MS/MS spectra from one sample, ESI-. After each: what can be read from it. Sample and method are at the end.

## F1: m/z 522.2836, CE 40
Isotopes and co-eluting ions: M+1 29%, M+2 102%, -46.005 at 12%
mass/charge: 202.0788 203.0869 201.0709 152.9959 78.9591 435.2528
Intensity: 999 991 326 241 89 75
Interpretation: Ion formula C24H45NO9P-; adduct and structure open. Class: Glycerophospholipids. Elutes at 49 s.
Peak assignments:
  m/z 78.9591 O3P-
  m/z 152.9959 C3H6O5P-
  m/z 435.2528 C21H40O7P-

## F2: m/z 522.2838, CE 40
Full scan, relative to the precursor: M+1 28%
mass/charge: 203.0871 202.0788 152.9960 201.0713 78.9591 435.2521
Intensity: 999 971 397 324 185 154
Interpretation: [M-H]- of LPS 18:1, C24H46NO9P. Elutes at 82 s.
Peak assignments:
  m/z 78.9591 O3P-
  m/z 152.9960 C3H6O5P-
  m/z 435.2521 C21H40O7P-

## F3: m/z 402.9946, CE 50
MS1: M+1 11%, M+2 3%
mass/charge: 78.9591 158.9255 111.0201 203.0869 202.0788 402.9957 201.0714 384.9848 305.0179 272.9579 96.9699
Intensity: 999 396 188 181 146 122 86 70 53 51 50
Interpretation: Uridine 5'-diphosphate, C9H14N2O12P2, [M-H]-, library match (level 2). SMILES O=c1ccn(C2OC(COP(=O)(O)OP(=O)(O)O)C(O)C2O)c(=O)[nH]1 Isomers are not excluded. (Nucleosides, nucleotides, and analogues > Pyrimidine nucleotides). Elutes at 347 s.
Peak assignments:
  m/z 78.9591 O3P- metaphosphate
  m/z 96.9699 H2O4P- dihydrogen phosphate
  m/z 111.0201 C4H3N2O2- from *n1ccc(=O)[nH]c1=O
  m/z 272.9579 C5H7O9P2-
  m/z 305.0179 C9H10N2O8P- from *P(=O)(O)OCC1OC(n2ccc(=O)[nH]c2=O)C(O)C1O
  m/z 384.9848 C9H11N2O11P2-
  m/z 402.9957 C9H13N2O12P2- precursor

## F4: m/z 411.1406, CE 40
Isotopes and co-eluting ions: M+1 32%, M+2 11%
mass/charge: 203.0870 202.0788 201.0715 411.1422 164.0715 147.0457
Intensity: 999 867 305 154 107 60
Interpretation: Ion C18H23N2O9-; neutral C18H24N2O9, RDBE 8; structure open. Elutes at 130 s.
Peak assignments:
  m/z 147.0457 C9H7O2-
  m/z 164.0715 C9H10NO2-
  m/z 411.1422 C18H23N2O9- precursor

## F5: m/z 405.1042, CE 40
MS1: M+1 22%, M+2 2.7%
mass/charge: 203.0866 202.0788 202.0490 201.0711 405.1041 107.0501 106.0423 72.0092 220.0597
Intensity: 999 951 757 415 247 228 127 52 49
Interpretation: Ion C16H21O12-. It halves on fragmentation, so it may be [2M-H]- of C8H11O6. Elutes at 196 s.
Peak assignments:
  m/z 106.0423 C7H6O-•
  m/z 107.0501 C7H7O-
  m/z 202.0490 C8H10O6-•
  m/z 405.1041 C16H21O12- precursor

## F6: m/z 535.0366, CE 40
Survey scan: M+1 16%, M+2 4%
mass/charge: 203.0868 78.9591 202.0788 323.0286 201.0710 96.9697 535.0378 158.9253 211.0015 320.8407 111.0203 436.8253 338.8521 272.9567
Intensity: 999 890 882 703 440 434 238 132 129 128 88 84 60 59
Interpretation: Likely formula C14H22N2O16P2 ([M-H]-, ion C14H21N2O16P2-). Class: Pyrimidine nucleotides. Elutes at 343 s.
Peak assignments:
  m/z 78.9591 O3P-
  m/z 96.9697 H2O4P-
  m/z 111.0203 C4H3N2O2-
  m/z 211.0015 C5H8O7P-
  m/z 272.9567 C5H7O9P2-
  m/z 323.0286 C9H12N2O9P-
  m/z 535.0378 C14H21N2O16P2- precursor
Candidates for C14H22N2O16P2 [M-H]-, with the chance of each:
  UDP-xylose, O=c1nc(O)ccn1C1OC(COP(=O)(O)OP(=O)(O)OC2OCC(O)C(O)C2O)C(O)C1O (0.29)
  O=c1ccn(C2OC(COP(=O)(O)OP(=O)(O)OC3OC(CO)C(O)C3O)C(O)C2O)c(=O)[nH]1 (0.22)
  Uridine 5'-(alpha-apio-furanosyl pyrophosphate), O=c1ccn(C2OC(COP(=O)(O)OP(=O)(O)OC3OCC(O)(CO)C3O)C(O)C2O)c(=O)[nH]1 (0.06)
  O=c1ccn(C2OC(COP(=O)(O)OP(=O)(O)OCC3OC(O)C(O)C3O)C(O)C2O)c(=O)[nH]1 (0.05)
  something else (0.38)

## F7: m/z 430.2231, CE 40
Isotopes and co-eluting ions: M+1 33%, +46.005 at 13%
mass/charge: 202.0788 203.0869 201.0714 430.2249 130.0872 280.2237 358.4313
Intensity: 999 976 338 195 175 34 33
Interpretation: Formula only (level 4): C24H33NO6, [M-H]-. Elutes at 137 s.
Peak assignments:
  m/z 130.0872 C6H12NO2-
  m/z 430.2249 C24H32NO6- precursor

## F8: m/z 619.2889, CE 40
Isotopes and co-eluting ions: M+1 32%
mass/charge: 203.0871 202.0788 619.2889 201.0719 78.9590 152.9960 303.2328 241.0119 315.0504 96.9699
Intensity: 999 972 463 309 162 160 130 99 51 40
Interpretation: Fragments are those of a lysophosphatidylinositol. Mass fits LPI 20:4, C29H49O12P, as [M-H]-. The chain is known only by its carbons and double bonds. Elutes at 83 s.
Peak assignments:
  m/z 78.9590 O3P-
  m/z 96.9699 H2O4P-
  m/z 152.9960 C3H6O5P-
  m/z 241.0119 C6H10O8P-
  m/z 303.2328 C20H31O2-
  m/z 315.0504 C16H11O7-
  m/z 619.2889 C29H48O12P- precursor

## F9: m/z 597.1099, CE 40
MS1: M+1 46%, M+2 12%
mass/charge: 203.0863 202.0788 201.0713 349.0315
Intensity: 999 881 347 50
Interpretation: Best formula C25H26O17 as [M-H]-; not identified further. Elutes at 149 s.

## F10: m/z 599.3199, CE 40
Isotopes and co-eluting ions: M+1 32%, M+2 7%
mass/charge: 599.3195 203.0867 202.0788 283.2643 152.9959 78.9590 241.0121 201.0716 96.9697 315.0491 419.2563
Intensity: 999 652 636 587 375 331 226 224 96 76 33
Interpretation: Lipid: LPI 18:0 (C27H53O12P, [M-H]-). Elutes at 80 s.
Peak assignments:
  m/z 78.9590 O3P-
  m/z 96.9697 H2O4P-
  m/z 152.9959 C3H6O5P-
  m/z 241.0121 C6H10O8P-
  m/z 283.2643 C18H35O2-
  m/z 315.0491 C9H16O10P-
  m/z 419.2563 C21H40O6P-
  m/z 599.3195 C27H52O12P- precursor

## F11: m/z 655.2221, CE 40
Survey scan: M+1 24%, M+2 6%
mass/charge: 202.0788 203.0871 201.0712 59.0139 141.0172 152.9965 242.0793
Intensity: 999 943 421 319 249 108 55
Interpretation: Level 4: C23H39F3N4O12 | [M+Cl]-. Elutes at 277 s.
Peak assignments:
  m/z 59.0139 C2H3O2-
  m/z 141.0172 C4H4F3O2-

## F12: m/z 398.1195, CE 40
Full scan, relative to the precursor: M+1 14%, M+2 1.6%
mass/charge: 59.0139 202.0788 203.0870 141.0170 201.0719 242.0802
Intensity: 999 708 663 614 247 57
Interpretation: Unknown. Elutes at 277 s.

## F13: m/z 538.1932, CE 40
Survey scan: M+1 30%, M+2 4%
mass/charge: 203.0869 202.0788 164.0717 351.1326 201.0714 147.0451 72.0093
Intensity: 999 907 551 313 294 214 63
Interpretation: C25H32NO12- fits the precursor and fragments; [M-H]- of C25H33NO12. Structure not assigned. Elutes at 128 s.
Peak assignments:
  m/z 72.0093 C2H2NO2-
  m/z 147.0451 C9H7O2-
  m/z 164.0717 C9H10NO2-
  m/z 351.1326 C17H21NO7-•

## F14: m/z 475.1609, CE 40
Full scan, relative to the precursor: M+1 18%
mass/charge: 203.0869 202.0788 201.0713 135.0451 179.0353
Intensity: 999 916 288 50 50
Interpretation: Level 4: C24H28O10 | [M-H]-. Elutes at 81 s.
Peak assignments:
  m/z 135.0451 C8H7O2-
  m/z 179.0353 C9H7O4-

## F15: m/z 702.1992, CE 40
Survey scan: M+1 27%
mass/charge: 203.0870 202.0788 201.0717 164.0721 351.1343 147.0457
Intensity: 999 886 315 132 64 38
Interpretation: Formula C27H32F3N7O12 ([M-H]-), rings plus double bonds: 14. No structure assigned. Elutes at 131 s.

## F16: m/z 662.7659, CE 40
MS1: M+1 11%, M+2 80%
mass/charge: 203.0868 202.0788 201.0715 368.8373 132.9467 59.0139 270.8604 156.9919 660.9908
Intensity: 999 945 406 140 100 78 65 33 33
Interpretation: No annotation. Elutes at 224 s.

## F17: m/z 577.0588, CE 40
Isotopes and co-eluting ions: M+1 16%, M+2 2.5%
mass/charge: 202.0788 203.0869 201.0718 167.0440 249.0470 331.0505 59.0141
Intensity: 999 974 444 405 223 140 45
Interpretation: Formula only (level 4): C15H24N4O16P2, [M-H]-. Elutes at 273 s.
Peak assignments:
  m/z 59.0141 C2H3O2-

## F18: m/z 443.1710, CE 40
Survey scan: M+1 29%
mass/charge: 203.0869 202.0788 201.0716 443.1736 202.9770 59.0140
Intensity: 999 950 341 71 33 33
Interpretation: Formula C24H28O8 ([M-H]-), rings plus double bonds: 11. No structure assigned. Elutes at 49 s.

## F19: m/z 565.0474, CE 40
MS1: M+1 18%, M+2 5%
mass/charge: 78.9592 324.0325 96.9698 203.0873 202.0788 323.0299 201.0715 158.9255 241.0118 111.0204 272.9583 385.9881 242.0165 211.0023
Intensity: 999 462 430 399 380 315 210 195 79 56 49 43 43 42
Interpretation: [M-H]- of C15H24N2O17P2. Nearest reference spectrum Uridine diphosphate glucose, O=c1ccn(C2OC(COP(=O)(O)OP(=O)(O)OC3OC(CO)C(O)C(O)C3O)C(O)C2O)c(=O)[nH]1; the fit is partial, so an isomer is as likely. (Nucleosides, nucleotides, and analogues > Pyrimidine nucleotides). Elutes at 346 s.
Peak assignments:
  m/z 78.9592 O3P-
  m/z 96.9698 H2O4P-
  m/z 111.0204 C4H3N2O2-
  m/z 211.0023 C5H8O7P-
  m/z 241.0118 C6H10O8P-
  m/z 242.0165 C5H8NO10-
  m/z 323.0299 C7H17O10P2-
  m/z 324.0325 C14H14O5P2-•

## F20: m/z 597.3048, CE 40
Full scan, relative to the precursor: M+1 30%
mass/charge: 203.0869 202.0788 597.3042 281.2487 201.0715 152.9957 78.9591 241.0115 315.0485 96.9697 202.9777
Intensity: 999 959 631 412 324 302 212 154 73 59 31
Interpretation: LPI 18:1, C27H51O12P, [M-H]-; lysophosphatidylinositol by its class-specific fragments. The chain is known only by its carbons and double bonds. Elutes at 81 s.
Peak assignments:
  m/z 78.9591 O3P-
  m/z 96.9697 H2O4P-
  m/z 152.9957 C3H6O5P-
  m/z 241.0115 C6H10O8P-
  m/z 281.2487 C18H33O2-
  m/z 315.0485 C9H16O10P-
  m/z 597.3042 C27H50O12P- precursor

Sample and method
Instrument: Thermo Orbitrap Exploris 120
Run type: pooled QC
Sample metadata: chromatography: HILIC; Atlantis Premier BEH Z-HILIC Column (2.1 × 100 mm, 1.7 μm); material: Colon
Data set: Metabolic Flux Analysis of Glycolysis and the Pentose Phosphate Pathway Using U-¹³C-Glucose Stable Isotope Tracing in WT type and TIGAR-knockout HIEC-6 cells
